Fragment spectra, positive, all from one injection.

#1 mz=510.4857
196.204 67
208.206 670 C14H26N+
226.215 85 C14H28NO+
462.467 36
474.467 103 C32H60NO+ (loss of 2 H2O)
492.478 999 C32H62NO2+ (loss of H2O)
510.488 195 C32H64NO3+ precursor
Assignment: Ion C32H64NO3+, likely [M+H]+ of C32H63NO3; structure open. Confidence 0.95. RT = 376 s

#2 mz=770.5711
184.073 178 C5H15NO4P+
311.259 15 C19H35O3+
337.274 13 C21H37O3+
573.487 31 C37H65O4+
579.527 20
580.540 37
581.539 187
711.439 11
753.554 14
770.567 999 C43H81NO8P+ precursor
Assignment: Formula only (level 4): ion C43H81NO8P+; adduct uncertain. RT = 375 s

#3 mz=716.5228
237.221 46 C16H29O+
265.252 54 C18H33O+
573.673 45
575.501 999 C37H67O4+
576.518 179
576.888 84
577.080 105
577.255 73
577.435 70
716.520 271 C39H75NO8P+ precursor
Assignment: [M+H]+ of PE 34:2, C39H74NO8P (rule-based lipid annotation). RT = 385 s

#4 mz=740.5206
313.275 109 C19H37O3+
599.505 999 C39H67O4+
740.525 611 C41H75NO8P+ precursor
Assignment: The ion is C41H75NO8P+. Class: Glycerophospholipids. Confidence 1.00. RT = 388 s

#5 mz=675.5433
137.059 25
208.207 41 C14H26N+
222.222 28
350.341 34
516.513 396 C35H66NO+
534.524 999 C35H68NO2+
614.492 42 C35H69NO5P+ (loss of C2H7NO)
657.535 135 C37H74N2O5P+ (loss of H2O)
658.472 141
675.541 885 C37H76N2O6P+ precursor
Assignment: [M+H]+ of PE-Cer 35:1;O2, C37H75N2O6P. Confidence 0.97. RT = 387 s

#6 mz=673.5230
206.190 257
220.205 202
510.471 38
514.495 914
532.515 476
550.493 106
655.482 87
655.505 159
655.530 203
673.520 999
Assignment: Unknown. RT = 375 s

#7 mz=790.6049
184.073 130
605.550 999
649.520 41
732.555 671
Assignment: Unknown. RT = 378 s

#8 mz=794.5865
184.073 234 C5H15NO4P+
339.290 87 C21H39O3+
605.549 331 C39H73O4+
625.521 999 C41H69O4+
653.544 353 C36H78O7P+
784.578 215
784.603 91
785.586 317
786.577 119
786.609 189
Assignment: Level 4: C42H85NO10P+. RT = 393 s

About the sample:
Organism or sample type: Aedes albopictus
Treatment: short day photoperiod (8h light:16h dark), diapause
Material: eggs
Time: 11 days post-oviposition
Method: QTOF positive mode
Dataset: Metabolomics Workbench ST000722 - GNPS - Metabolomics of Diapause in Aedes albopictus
